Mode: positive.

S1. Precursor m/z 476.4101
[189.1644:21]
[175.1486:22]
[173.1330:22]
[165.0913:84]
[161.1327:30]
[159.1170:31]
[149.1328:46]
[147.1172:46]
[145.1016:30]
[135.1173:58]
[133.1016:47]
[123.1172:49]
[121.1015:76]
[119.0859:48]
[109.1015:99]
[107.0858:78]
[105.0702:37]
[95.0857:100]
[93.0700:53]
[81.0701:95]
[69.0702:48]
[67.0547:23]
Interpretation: C30H54NO3+; most likely C30H50O3 as [M+NH4]+. No structure assigned. Class: Prenol lipids. Confidence 0.95. It comes off at 342 s.
Fragment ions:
  67.0547 C5H7+
  69.0702 C5H9+
  81.0701 C6H9+
  93.0700 C7H9+
  95.0857 C7H11+
  105.0702 C8H9+
  107.0858 C8H11+
  109.1015 C8H13+
  119.0859 C9H11+
  123.1172 C9H15+
  133.1016 C10H13+
  135.1173 C10H15+
  145.1016 C11H13+
  147.1172 C11H15+
  149.1328 C11H17+
  159.1170 C12H15+
  161.1327 C12H17+
  165.0913 C10H13O2+
  173.1330 C13H17+
  175.1486 C13H19+
  189.1644 C14H21+

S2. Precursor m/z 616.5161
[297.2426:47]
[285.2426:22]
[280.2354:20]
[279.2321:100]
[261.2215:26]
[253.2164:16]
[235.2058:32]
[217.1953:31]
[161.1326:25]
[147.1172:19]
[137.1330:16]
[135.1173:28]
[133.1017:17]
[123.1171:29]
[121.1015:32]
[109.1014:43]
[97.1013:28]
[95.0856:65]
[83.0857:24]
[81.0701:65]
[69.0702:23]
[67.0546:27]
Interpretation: C35H70NO7+; most likely C35H66O7 as [M+NH4]+. No structure assigned. Class: Fatty Acyls. Confidence 0.98. It comes off at 341 s.
Fragment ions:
  67.0546 C5H7+
  69.0702 C5H9+
  81.0701 C6H9+
  83.0857 C6H11+
  95.0856 C7H11+
  97.1013 C7H13+
  109.1014 C8H13+
  123.1171 C9H15+
  133.1017 C10H13+
  135.1173 C10H15+
  137.1330 C10H17+
  147.1172 C11H15+
  161.1326 C12H17+
  217.1953 C16H25+
  235.2058 C16H27O+
  253.2164 C16H29O2+
  261.2215 C18H29O+
  279.2321 C18H31O2+
  285.2426 C17H33O3+
  297.2426 C18H33O3+

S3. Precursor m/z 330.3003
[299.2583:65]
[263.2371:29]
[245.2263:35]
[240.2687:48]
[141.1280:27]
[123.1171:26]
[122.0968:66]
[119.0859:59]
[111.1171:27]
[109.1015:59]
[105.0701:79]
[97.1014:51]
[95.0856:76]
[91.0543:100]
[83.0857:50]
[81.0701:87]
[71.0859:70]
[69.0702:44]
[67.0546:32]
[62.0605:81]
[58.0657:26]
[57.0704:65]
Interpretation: Composition C19H40NO3+; not identified further. Confidence 0.98. It comes off at 343 s.
Fragment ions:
  57.0704 C4H9+
  58.0657 C3H8N+
  62.0605 C2H8NO+
  67.0546 C5H7+
  69.0702 C5H9+
  71.0859 C5H11+
  81.0701 C6H9+
  83.0857 C6H11+
  91.0543 C7H7+
  95.0856 C7H11+
  97.1014 C7H13+
  105.0701 C8H9+
  109.1015 C8H13+
  111.1171 C8H15+
  119.0859 C9H11+
  122.0968 C8H12N+
  123.1171 C9H15+
  141.1280 C9H17O+
  240.2687 C16H34N+
  245.2263 C18H29+
  263.2371 C18H31O+
  299.2583 C18H35O3+

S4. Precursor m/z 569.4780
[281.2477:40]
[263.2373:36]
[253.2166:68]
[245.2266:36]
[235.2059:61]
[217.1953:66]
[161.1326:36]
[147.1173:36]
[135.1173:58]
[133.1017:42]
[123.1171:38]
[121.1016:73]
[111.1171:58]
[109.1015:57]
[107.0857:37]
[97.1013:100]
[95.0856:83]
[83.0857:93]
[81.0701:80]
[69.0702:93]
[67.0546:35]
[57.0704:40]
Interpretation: Best ion formula, uncertain: C34H65O6+. Confidence 0.85. It comes off at 344 s.
Fragment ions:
  57.0704 C4H9+
  67.0546 C5H7+
  69.0702 C5H9+
  81.0701 C6H9+
  83.0857 C6H11+
  95.0856 C7H11+
  97.1013 C7H13+
  107.0857 C8H11+
  109.1015 C8H13+
  111.1171 C8H15+
  123.1171 C9H15+
  133.1017 C10H13+
  135.1173 C10H15+
  147.1173 C11H15+
  161.1326 C12H17+
  217.1953 C16H25+
  235.2059 C16H27O+
  245.2266 C18H29+
  253.2166 C16H29O2+
  263.2373 C18H31O+
  281.2477 C18H33O2+

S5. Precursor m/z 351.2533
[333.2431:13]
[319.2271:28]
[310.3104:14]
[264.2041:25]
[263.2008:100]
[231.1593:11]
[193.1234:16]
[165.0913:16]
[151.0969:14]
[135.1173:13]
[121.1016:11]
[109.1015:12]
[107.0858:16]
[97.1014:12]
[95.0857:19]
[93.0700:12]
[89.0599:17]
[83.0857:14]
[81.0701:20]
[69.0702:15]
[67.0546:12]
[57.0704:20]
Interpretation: Composition C21H35O4+; not identified further. Confidence 1.00. It comes off at 342 s.
Fragment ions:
  57.0704 C4H9+
  67.0546 C5H7+
  69.0702 C5H9+
  81.0701 C6H9+
  83.0857 C6H11+
  93.0700 C7H9+
  95.0857 C7H11+
  97.1014 C7H13+
  107.0858 C8H11+
  109.1015 C8H13+
  135.1173 C10H15+
  151.0969 C6H15O4+
  165.0913 C10H13O2+
  193.1234 C12H17O2+
  231.1593 C12H23O4+
  263.2008 C17H27O2+
  319.2271 C20H31O3+
  333.2431 C21H33O3+

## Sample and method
Source: Mus musculus
Mass spectrometer: Q-Exactive
Material: feces
Study: assorted dataset
MassIVE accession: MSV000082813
